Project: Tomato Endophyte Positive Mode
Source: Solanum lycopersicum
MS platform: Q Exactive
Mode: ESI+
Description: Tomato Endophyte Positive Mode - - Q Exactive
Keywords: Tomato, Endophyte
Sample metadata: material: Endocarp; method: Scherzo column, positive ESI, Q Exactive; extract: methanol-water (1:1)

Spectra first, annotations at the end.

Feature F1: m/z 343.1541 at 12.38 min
81.0337 = 8 "C5H5O+" | 95.0491 = 7 "C6H7O+" | 105.0336 = 100 "C7H5O+" | 109.0285 = 3 | 140.0469 = 4 | 163.0755 = 83 "C10H11O2+ (loss of C10H12O3)" | 171.0654 = 2 | 181.0497 = 45 "C9H9O4+ (loss of C11H14O)" | 199.0601 = 2 | 325.0923 = 8
Feature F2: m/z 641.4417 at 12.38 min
79.0545 = 22 "C6H7+" | 81.0701 = 56 "C6H9+" | 83.0858 = 33 "C6H11+" | 93.0701 = 41 "C7H9+" | 95.0856 = 100 "C7H11+" | 97.1013 = 34 "C7H13+" | 105.0700 = 43 "C8H9+" | 107.0856 = 62 "C8H11+" | 109.1014 = 46 "C8H13+" | 119.0856 = 42 "C9H11+" | 121.0650 = 21 "C8H9O+" | 121.1012 = 32 "C9H13+" | 125.0962 = 28 "C8H13O+" | 131.0857 = 21 "C10H11+" | 133.1012 = 28 "C10H13+" | 135.0806 = 24 "C9H11O+" | 137.1326 = 72 "C10H17+" | 143.0858 = 20 "C11H11+" | 145.1014 = 25 "C11H13+" | 147.1165 = 20 "C11H15+" | 149.0962 = 20 "C10H13O+" | 155.1434 = 29 "C10H19O+" | 157.1017 = 24 "C12H13+" | 159.0804 = 21 "C11H11O+" | 159.1174 = 21 "C12H15+" | 173.0967 = 25 "C12H13O+" | 185.0959 = 25 "C13H13O+" | 199.1122 = 22 "C14H15O+" | 229.1594 = 31 "C16H21O+" | 241.1594 = 36 "C17H21O+" | 281.1898 = 20 "C20H25O+" | 417.3179 = 23 | 435.3277 = 50 "C30H43O2+" | 447.3483 = 24 "C28H47O4+ (loss of C11H14O3)" | 605.4232 = 37 "C39H57O5+ (loss of 2 H2O)" | 623.4329 = 94 "C39H59O6+ (loss of H2O)"
Feature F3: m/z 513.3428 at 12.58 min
71.0859 = 3 | 79.0545 = 18 "C6H7+" | 81.0701 = 17 "C6H9+" | 83.0492 = 4 | 83.0857 = 28 "C6H11+" | 85.0650 = 3 | 91.0543 = 4 | 93.0700 = 9 "C7H9+" | 95.0857 = 8 "C7H11+" | 97.0650 = 3 | 97.1013 = 82 "C7H13+" | 105.0700 = 4 | 107.0856 = 27 "C8H11+" | 109.1013 = 20 "C8H13+" | 111.0804 = 6 "C7H11O+" | 117.0700 = 4 | 119.0854 = 3 | 121.1012 = 4 "C9H13+" | 123.0806 = 5 "C8H11O+" | 125.0962 = 90 "C8H13O+" | 127.1118 = 36 "C8H15O+" | 135.0804 = 9 "C9H11O+" | 143.1068 = 15 "C8H15O2+" | 151.0759 = 4 | 153.0912 = 28 "C9H13O2+" | 171.1017 = 16 "C9H15O3+" | 189.1123 = 100 "C9H17O4+" | 227.1281 = 22 "C12H19O4+" | 245.1380 = 4 | 277.1790 = 6 "C17H25O3+" | 295.1900 = 7 "C17H27O4+" | 369.2278 = 44 "C20H33O6+ (loss of C8H16O2)" | 371.2440 = 5 "C20H35O6+ (loss of C8H14O2)" | 447.3471 = 14 | 448.3524 = 5 | 513.3442 = 67 "C28H49O8+ precursor"
Feature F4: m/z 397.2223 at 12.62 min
71.0857 = 3 | 79.0545 = 25 "C6H7+" | 81.0701 = 24 "C6H9+" | 83.0493 = 6 "C5H7O+" | 83.0857 = 33 "C6H11+" | 85.0649 = 5 "C5H9O+" | 91.0542 = 5 "C7H7+" | 93.0700 = 16 "C7H9+" | 95.0856 = 11 "C7H11+" | 97.0649 = 6 "C6H9O+" | 97.1013 = 92 "C7H13+" | 105.0701 = 4 | 107.0856 = 36 "C8H11+" | 109.0650 = 3 | 109.1013 = 15 "C8H13+" | 111.0805 = 6 "C7H11O+" | 117.0700 = 6 "C9H9+" | 119.0857 = 5 "C9H11+" | 121.1012 = 4 "C9H13+" | 123.0804 = 4 | 123.1169 = 2 | 125.0962 = 97 "C8H13O+" | 133.1013 = 3 | 135.0805 = 13 "C9H11O+" | 135.1169 = 3 | 143.1070 = 6 "C8H15O2+" | 147.1166 = 2 | 153.0912 = 15 "C9H13O2+" | 171.1017 = 18 "C9H15O3+" | 189.1123 = 92 "C9H17O4+" | 227.1281 = 35 "C12H19O4+ (loss of C9H14O3)" | 245.1384 = 28 "C12H21O5+ (loss of C9H12O2)" | 291.1694 = 2 | 336.2281 = 6 | 379.2126 = 3 | 397.2226 = 100 "C21H33O7+ precursor"
Feature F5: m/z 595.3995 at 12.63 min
79.0545 = 25 "C6H7+" | 81.0701 = 40 "C6H9+" | 89.0598 = 18 | 91.0543 = 21 "C7H7+" | 93.0700 = 35 "C7H9+" | 95.0856 = 38 "C7H11+" | 105.0336 = 71 "C7H5O+" | 105.0700 = 58 "C8H9+" | 107.0856 = 45 "C8H11+" | 109.1013 = 59 "C8H13+" | 119.0856 = 46 "C9H11+" | 121.0649 = 22 "C8H9O+" | 121.1013 = 23 "C9H13+" | 125.0962 = 25 "C8H13O+" | 127.1118 = 55 "C8H15O+" | 131.0856 = 23 "C10H11+" | 133.1012 = 32 "C10H13+" | 145.1013 = 25 "C11H13+" | 147.1169 = 32 "C11H15+" | 149.0599 = 84 "C9H9O2+" | 159.1169 = 21 "C12H15+" | 161.1327 = 66 "C12H17+" | 163.0754 = 86 "C10H11O2+" | 173.0961 = 25 "C12H13O+" | 173.1325 = 19 "C13H17+" | 175.1117 = 19 "C12H15O+" | 201.1275 = 19 "C14H17O+" | 213.1278 = 30 "C15H17O+" | 215.1435 = 25 "C15H19O+" | 229.1594 = 24 "C16H21O+" | 239.1433 = 21 "C17H19O+" | 281.1904 = 21 "C20H25O+" | 303.2123 = 26 "C23H27+" | 389.2845 = 62 "C28H37O+" | 407.2946 = 33 "C28H39O2+ (loss of C9H16O4)" | 577.3897 = 100 "C37H53O5+ (loss of H2O)"
Feature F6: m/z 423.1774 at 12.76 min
71.0858 = 4 "C5H11+" | 79.0544 = 11 "C6H7+" | 81.0701 = 31 "C6H9+" | 83.0857 = 8 "C6H11+" | 85.0648 = 4 "C5H9O+" | 91.0542 = 6 "C7H7+" | 93.0699 = 12 "C7H9+" | 95.0493 = 4 "C6H7O+" | 95.0856 = 29 "C7H11+" | 97.0649 = 28 "C6H9O+" | 97.1013 = 6 "C7H13+" | 105.0699 = 8 "C8H9+" | 107.0857 = 14 "C8H11+" | 109.0649 = 9 "C7H9O+" | 109.1012 = 23 "C8H13+" | 111.0803 = 4 "C7H11O+" | 119.0857 = 9 "C9H11+" | 121.1012 = 13 "C9H13+" | 123.0805 = 4 "C8H11O+" | 123.1170 = 9 "C9H15+" | 125.0598 = 19 "C7H9O2+" | 131.0860 = 4 "C10H11+" | 133.1013 = 10 "C10H13+" | 135.1169 = 9 "C10H15+" | 137.1328 = 4 "C10H17+" | 143.0705 = 10 "C7H11O3+" | 145.1016 = 5 "C11H13+" | 147.1169 = 7 "C11H15+" | 149.1327 = 6 "C11H17+" | 161.1329 = 7 "C12H17+" | 163.1481 = 4 "C12H19+" | 175.1482 = 4 "C13H19+" | 245.2265 = 9 "C18H29+ (loss of C2H3KO7)" | 263.2368 = 16 | 301.1411 = 11 "C13H26KO5+ (loss of C7H6O2)" | 423.1784 = 100 "C20H32KO7+ precursor"
Feature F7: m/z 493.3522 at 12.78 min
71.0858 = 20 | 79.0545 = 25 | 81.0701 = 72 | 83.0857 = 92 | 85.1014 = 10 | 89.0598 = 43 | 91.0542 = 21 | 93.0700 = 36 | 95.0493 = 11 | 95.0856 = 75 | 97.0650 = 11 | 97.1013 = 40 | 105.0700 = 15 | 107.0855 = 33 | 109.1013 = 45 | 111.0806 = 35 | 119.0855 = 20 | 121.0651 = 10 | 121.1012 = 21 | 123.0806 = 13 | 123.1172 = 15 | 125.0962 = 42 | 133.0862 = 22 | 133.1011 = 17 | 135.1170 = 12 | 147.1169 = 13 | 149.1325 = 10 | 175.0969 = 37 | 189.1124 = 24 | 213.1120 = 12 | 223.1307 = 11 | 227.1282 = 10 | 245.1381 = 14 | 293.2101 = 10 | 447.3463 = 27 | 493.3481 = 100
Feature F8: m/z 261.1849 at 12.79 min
79.0546 = 8 "C6H7+ (loss of C11H18O2)" | 81.0701 = 11 "C6H9+ (loss of C11H16O2)" | 91.0542 = 7 "C7H7+ (loss of C10H18O2)" | 93.0701 = 12 "C7H9+ (loss of C10H16O2)" | 95.0492 = 7 "C6H7O+ (loss of C11H18O)" | 95.0857 = 10 "C7H11+ (loss of C10H14O2)" | 105.0700 = 10 "C8H9+ (loss of C9H16O2)" | 107.0492 = 3 | 107.0857 = 11 "C8H11+ (loss of C9H14O2)" | 109.0285 = 5 "C6H5O2+ (loss of C11H20)" | 109.1012 = 7 "C8H13+ (loss of C9H12O2)" | 111.0804 = 4 | 117.0700 = 3 | 119.0856 = 7 "C9H11+ (loss of C8H14O2)" | 121.0647 = 3 | 121.1013 = 10 "C9H13+ (loss of C8H12O2)" | 123.0803 = 4 "C8H11O+ (loss of C9H14O)" | 131.0857 = 6 "C10H11+ (loss of C7H14O2)" | 133.1013 = 7 "C10H13+ (loss of C7H12O2)" | 135.0441 = 100 "C8H7O2+ (loss of C9H18)" | 135.1172 = 6 "C10H15+ (loss of C7H10O2)" | 145.1013 = 7 "C11H13+ (loss of C6H12O2)" | 147.1175 = 4 | 149.0965 = 4 | 149.1327 = 4 | 151.1120 = 3 | 159.1169 = 6 "C12H15+ (loss of C5H10O2)" | 161.1324 = 3 | 163.1117 = 3 | 173.0961 = 5 "C12H13O+ (loss of C5H12O)" | 173.1324 = 3 | 191.1068 = 27 "C12H15O2+ (loss of C5H10)" | 201.1637 = 3 | 205.1227 = 3 | 243.2113 = 7 | 261.1852 = 19 "C17H25O2+ precursor"
Feature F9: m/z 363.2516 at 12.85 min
71.0859 = 12 "C5H11+" | 79.0545 = 4 "C6H7+" | 81.0701 = 10 "C6H9+" | 83.0856 = 3 "C6H11+" | 85.0650 = 4 "C5H9O+" | 85.1014 = 6 "C6H13+" | 89.0600 = 14 | 93.0700 = 7 "C7H9+" | 95.0491 = 3 "C6H7O+" | 95.0856 = 9 "C7H11+" | 97.0650 = 4 "C6H9O+" | 105.0699 = 4 "C8H9+" | 107.0855 = 9 "C8H11+" | 109.0648 = 5 "C7H9O+" | 109.1014 = 7 "C8H13+" | 111.0808 = 3 "C7H11O+" | 119.0857 = 6 "C9H11+" | 121.1011 = 4 "C9H13+" | 123.0804 = 5 "C8H11O+" | 123.1168 = 4 "C9H15+" | 125.0969 = 5 "C8H13O+" | 127.1119 = 2 "C8H15O+" | 131.0857 = 4 "C10H11+" | 133.0860 = 6 | 133.1011 = 5 "C10H13+" | 135.0807 = 3 "C9H11O+" | 135.1169 = 5 "C10H15+" | 145.1012 = 4 "C11H13+" | 147.1172 = 4 "C11H15+" | 149.0965 = 4 "C10H13O+" | 149.1327 = 4 "C11H17+" | 151.1122 = 5 "C10H15O+" | 163.1121 = 4 "C11H15O+" | 195.1230 = 6 | 345.2438 = 3 | 363.2514 = 100 "C20H36NaO4+ precursor"
Feature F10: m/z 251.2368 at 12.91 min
71.0494 = 4 "C4H7O+ (loss of C13H24)" | 71.0859 = 20 "C5H11+ (loss of C12H20O)" | 73.0652 = 2 | 79.0544 = 12 "C6H7+ (loss of C11H24O)" | 81.0701 = 62 "C6H9+ (loss of C11H22O)" | 83.0494 = 2 | 83.0857 = 13 "C6H11+ (loss of C11H20O)" | 85.0649 = 8 "C5H9O+ (loss of C12H22)" | 91.0542 = 4 | 93.0700 = 17 "C7H9+ (loss of C10H22O)" | 95.0493 = 3 | 95.0856 = 100 "C7H11+ (loss of C10H20O)" | 97.0649 = 3 | 97.1013 = 12 "C7H13+ (loss of C10H18O)" | 99.0804 = 4 | 105.0701 = 2 | 107.0855 = 10 "C8H11+ (loss of C9H20O)" | 109.1013 = 39 "C8H13+ (loss of C9H18O)" | 111.1169 = 2 | 121.1013 = 19 "C9H13+ (loss of C8H18O)" | 123.0805 = 5 "C8H11O+ (loss of C9H20)" | 123.1170 = 7 "C9H15+ (loss of C8H16O)" | 133.1012 = 2 | 135.1169 = 11 "C10H15+ (loss of C7H16O)" | 139.1118 = 2 | 141.1275 = 11 "C9H17O+ (loss of C8H14)" | 149.1328 = 3 | 151.1483 = 7 "C11H19+ (loss of C6H12O)" | 169.1589 = 83 "C11H21O+ (loss of C6H10)" | 183.1741 = 3 | 195.1749 = 2 | 233.2268 = 5 "C17H29+ (loss of H2O)" | 251.2370 = 71 "C17H31O+ precursor"
Feature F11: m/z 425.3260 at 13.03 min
71.0859 = 7 "C5H11+" | 79.0545 = 24 "C6H7+" | 81.0701 = 59 "C6H9+" | 83.0857 = 27 "C6H11+" | 85.0650 = 8 "C5H9O+" | 91.0545 = 7 "C7H7+" | 93.0700 = 25 "C7H9+" | 95.0856 = 57 "C7H11+" | 97.0649 = 100 "C6H9O+" | 97.1013 = 21 "C7H13+" | 105.0699 = 12 "C8H9+" | 107.0856 = 27 "C8H11+" | 109.1013 = 39 "C8H13+" | 111.0803 = 7 "C7H11O+" | 113.0598 = 7 "C6H9O2+" | 115.0755 = 9 "C6H11O2+" | 119.0856 = 15 "C9H11+" | 121.1012 = 40 "C9H13+" | 123.1169 = 17 "C9H15+" | 125.0598 = 71 "C7H9O2+" | 131.0857 = 8 "C10H11+" | 133.1013 = 16 "C10H13+" | 135.1169 = 31 "C10H15+" | 137.1326 = 12 "C10H17+" | 143.0704 = 45 "C7H11O3+" | 145.1014 = 9 "C11H13+" | 147.1171 = 18 "C11H15+" | 149.1328 = 19 "C11H17+" | 159.1169 = 9 "C12H15+" | 161.1327 = 31 "C12H17+" | 163.1481 = 12 "C12H19+" | 175.1483 = 8 "C13H19+" | 187.1481 = 8 "C14H19+" | 247.2420 = 16 "C18H31+ (loss of C7H14O5)" | 265.2526 = 27 "C18H33O+ (loss of C7H12O4)" | 407.3702 = 7
Feature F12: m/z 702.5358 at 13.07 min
71.0859 = 37 "C5H11+" | 73.0651 = 7 "C4H9O+" | 83.0857 = 5 "C6H11+" | 85.1013 = 27 "C6H13+" | 87.0442 = 12 "C4H7O2+" | 89.0598 = 100 "C4H9O2+" | 97.1012 = 5 "C7H13+" | 99.1168 = 4 | 107.0704 = 3 | 111.1169 = 4 | 113.1326 = 3 | 117.0910 = 11 "C6H13O2+" | 131.0706 = 3 | 133.0860 = 65 "C6H13O3+" | 161.1176 = 3 | 177.1122 = 23 "C8H17O4+" | 221.1385 = 4 "C10H21O5+" | 227.1276 = 2 | 271.2621 = 2 | 283.1743 = 3 | 315.2889 = 3 | 447.3466 = 5 | 448.3484 = 2 | 503.3041 = 2 | 685.5109 = 5 "C35H73O12+ (loss of NH3)" | 702.5348 = 4 "C35H76NO12+ precursor"
Feature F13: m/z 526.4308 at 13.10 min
71.0859 = 50 "C5H11+" | 73.0651 = 3 | 83.0857 = 4 "C6H11+" | 85.1014 = 31 "C6H13+" | 87.0442 = 5 "C4H7O2+" | 89.0598 = 100 | 97.1013 = 5 "C7H13+" | 99.1170 = 3 | 107.0703 = 4 | 111.1169 = 4 | 113.1327 = 4 | 117.0909 = 4 "C6H13O2+" | 133.0860 = 69 | 177.1123 = 21 | 221.1382 = 5 | 239.1493 = 4 | 271.2628 = 3 | 283.1748 = 4 | 315.2897 = 4 | 327.2013 = 21 "C14H31O8+ (loss of C13H29N)" | 447.3477 = 7 | 448.3525 = 2 | 509.4054 = 20 "C27H57O8+ (loss of NH3)"
Feature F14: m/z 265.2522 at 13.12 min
71.0495 = 6 "C4H7O+ (loss of C14H26)" | 71.0859 = 13 "C5H11+ (loss of C13H22O)" | 79.0544 = 16 "C6H7+ (loss of C12H26O)" | 81.0701 = 55 "C6H9+ (loss of C12H24O)" | 83.0492 = 4 "C5H7O+ (loss of C13H26)" | 83.0857 = 49 "C6H11+ (loss of C12H22O)" | 85.0648 = 5 "C5H9O+ (loss of C13H24)" | 85.1014 = 8 "C6H13+ (loss of C12H20O)" | 91.0543 = 4 "C7H7+ (loss of C11H26O)" | 93.0700 = 30 "C7H9+ (loss of C11H24O)" | 95.0492 = 5 "C6H7O+ (loss of C12H26)" | 95.0856 = 64 "C7H11+ (loss of C11H22O)" | 97.0649 = 12 "C6H9O+ (loss of C12H24)" | 97.1013 = 40 "C7H13+ (loss of C11H20O)" | 99.0805 = 6 "C6H11O+ (loss of C12H22)" | 107.0856 = 28 "C8H11+ (loss of C10H22O)" | 109.1013 = 37 "C8H13+ (loss of C10H20O)" | 111.0805 = 9 "C7H11O+ (loss of C11H22)" | 111.1168 = 16 "C8H15+ (loss of C10H18O)" | 119.0855 = 3 "C9H11+ (loss of C9H22O)" | 121.1012 = 37 "C9H13+ (loss of C9H20O)" | 123.0804 = 3 "C8H11O+ (loss of C10H22)" | 123.1169 = 18 "C9H15+ (loss of C9H18O)" | 125.0960 = 4 "C8H13O+ (loss of C10H20)" | 125.1323 = 4 "C9H17+ (loss of C9H16O)" | 135.1168 = 35 "C10H15+ (loss of C8H18O)" | 137.1323 = 8 "C10H17+ (loss of C8H16O)" | 139.1117 = 3 "C9H15O+ (loss of C9H18)" | 149.1327 = 26 "C11H17+ (loss of C7H16O)" | 151.1483 = 7 "C11H19+ (loss of C7H14O)" | 163.1485 = 14 "C12H19+ (loss of C6H14O)" | 165.1635 = 5 "C12H21+ (loss of C6H12O)" | 177.1640 = 10 "C13H21+ (loss of C5H12O)" | 191.1797 = 8 "C14H23+ (loss of C4H10O)" | 247.2422 = 54 "C18H31+ (loss of H2O)" | 265.2526 = 100 "C18H33O+ precursor"
Feature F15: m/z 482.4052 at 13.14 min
71.0859 = 53 "C5H11+" | 73.0652 = 2 | 83.0858 = 4 | 85.1014 = 36 "C6H13+" | 87.0440 = 2 | 89.0598 = 100 | 97.1014 = 4 "C7H13+" | 99.1170 = 5 "C7H15+" | 107.0703 = 3 | 111.1170 = 4 "C8H15+" | 113.1327 = 3 | 117.0909 = 3 | 133.0860 = 65 | 177.1124 = 23 | 195.1231 = 3 | 221.1383 = 3 | 239.1493 = 4 "C10H23O6+" | 271.2624 = 4 | 283.1750 = 33 "C12H27O7+ (loss of C13H29N)" | 315.2890 = 3 | 447.3473 = 6 | 465.3792 = 32 "C25H53O7+ (loss of NH3)"
Feature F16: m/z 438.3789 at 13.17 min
71.0859 = 77 "C5H11+" | 81.0701 = 3 | 83.0858 = 3 | 85.1013 = 52 "C6H13+" | 89.0598 = 100 | 95.0856 = 3 | 97.1012 = 4 "C7H13+" | 99.1170 = 5 "C7H15+" | 107.0704 = 4 "C4H11O3+" | 111.1168 = 3 | 113.1326 = 4 | 125.1324 = 2 | 133.0860 = 65 | 151.0966 = 4 "C6H15O4+" | 177.1124 = 14 | 186.2217 = 2 | 195.1226 = 4 "C8H19O5+" | 239.1491 = 50 "C10H23O6+ (loss of C13H29N)" | 271.2633 = 2 | 315.2889 = 3 | 377.3252 = 2 | 421.3526 = 45 "C23H49O6+ (loss of NH3)"
Feature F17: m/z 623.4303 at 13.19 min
79.0544 = 7 "C6H7+" | 81.0701 = 19 "C6H9+" | 83.0857 = 12 "C6H11+" | 91.0543 = 7 "C7H7+" | 93.0700 = 13 "C7H9+" | 95.0856 = 23 "C7H11+" | 97.1012 = 8 "C7H13+" | 105.0336 = 17 "C7H5O+" | 105.0700 = 20 "C8H9+" | 107.0856 = 23 "C8H11+" | 109.1012 = 17 "C8H13+" | 119.0857 = 19 "C9H11+" | 121.0649 = 7 "C8H9O+" | 121.1013 = 14 "C9H13+" | 131.0856 = 7 "C10H11+" | 133.1012 = 12 "C10H13+" | 135.0804 = 9 "C9H11O+" | 137.1327 = 9 "C10H17+" | 145.1013 = 14 "C11H13+" | 147.1169 = 10 "C11H15+" | 155.1433 = 13 "C10H19O+" | 157.1015 = 8 "C12H13+" | 159.0807 = 8 "C11H11O+" | 159.1172 = 7 "C12H15+" | 163.0756 = 29 "C10H11O2+" | 173.0963 = 10 "C12H13O+" | 173.1326 = 7 "C13H17+" | 189.1637 = 8 "C14H21+" | 215.1436 = 8 "C15H19O+" | 229.1590 = 11 "C16H21O+" | 281.1899 = 7 "C20H25O+" | 417.3152 = 9 "C30H41O+" | 435.3261 = 26 "C30H43O2+ (loss of C9H16O4)" | 447.3460 = 7 "C28H47O4+ (loss of C11H12O2)" | 605.4212 = 20 "C39H57O5+ (loss of H2O)" | 623.4324 = 100 "C39H59O6+ precursor"
Feature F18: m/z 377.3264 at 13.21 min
71.0859 = 94 "C5H11+" | 81.0701 = 5 "C6H9+" | 83.0857 = 3 | 85.1013 = 59 "C6H13+" | 89.0598 = 100 | 95.0856 = 4 "C7H11+" | 97.1011 = 3 | 99.0442 = 2 | 99.1170 = 4 "C7H15+" | 105.0699 = 3 | 107.0702 = 8 "C4H11O3+" | 107.0856 = 3 | 109.0648 = 3 | 109.1010 = 5 "C8H13+" | 111.1169 = 4 | 113.1324 = 3 | 121.1011 = 3 | 123.0807 = 3 | 123.1171 = 3 | 125.0962 = 3 | 133.0860 = 46 | 145.1008 = 2 | 151.0966 = 7 "C6H15O4+" | 177.1123 = 10 | 183.0422 = 3 | 195.1228 = 51 "C8H19O5+ (loss of C13H26)" | 377.3257 = 11 "C21H45O5+ precursor"

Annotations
F1 (343.1541): The ion is C20H23O5+. Likely class: Benzene and substituted derivatives.
F2 (641.4417): The ion is C39H61O7+. This ion alone may not settle the call. Estimated probability 0.92.
F3 (513.3428): The ion is C28H49O8+. This ion alone may not settle the call.
F4 (397.2223): The ion is C21H33O7+. This ion alone may not settle the call.
F5 (595.3995): Ion formula probably C37H55O6+. Estimated probability 0.59.
F6 (423.1774): Formula only (level 4): C20H32O7, [M+K]+.
F7 (493.3522): Not annotated.
F8 (261.1849): The ion is C17H25O2+.
F9 (363.2516): The ion is C20H36NaO4+. This ion alone may not settle the call.
F10 (251.2368): The ion is C17H31O+. Estimated probability 0.99.
F11 (425.3260): Ion formula probably C25H45O5+. This ion alone may not settle the call.
F12 (702.5358): Ion C35H76NO12+, likely [M+NH4]+ of C35H72O12; structure open.
Structure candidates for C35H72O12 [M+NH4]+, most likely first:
- CCCCCCCCCCCCCOCCOCCOCCOCCOCCOCCOCCOCCOCCOCCOCCO (30%)
- CC(C)CCCCCCCCCCOCCOCCOCCOCCOCCOCCOCCOCCOCCOCCOCCO (8%)
- not listed (62%)
F13 (526.4308): Ion C27H60NO8+, likely [M+NH4]+ of C27H56O8; structure open.
Structure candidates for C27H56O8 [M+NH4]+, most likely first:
- CCCCCCCCCCCCCOCCOCCOCCOCCOCCOCCOCCO (19%)
- CCCCCCCCCCCC(C)OCCOCCOCCOCCOCCOCCOCCO (in silico) (10%)
- not listed (71%)
F14 (265.2522): The ion is C18H33O+. Estimated probability 1.00.
F15 (482.4052): Ion C25H56NO7+, likely [M+NH4]+ of C25H52O7; structure open. Estimated probability 0.98.
Structure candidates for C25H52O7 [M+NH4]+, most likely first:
- CCCCCCCCCCCCCOCCOCCOCCOCCOCCOCCO (30%)
- CC(C)CCCCCCCCCCOCCOCCOCCOCCOCCOCCO (11%)
- not listed (59%)
F16 (438.3789): Ion C23H52NO6+, likely [M+NH4]+ of C23H48O6; structure open.
Structure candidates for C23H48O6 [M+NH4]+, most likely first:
- 2-[2-[2-[2-(2-tridecoxyethoxy)ethoxy]ethoxy]ethoxy]ethanol, CCCCCCCCCCCCCOCCOCCOCCOCCOCCO (30%)
- not listed (70%)
F17 (623.4303): The ion is C39H59O6+.
F18 (377.3264): The ion is C21H45O5+.
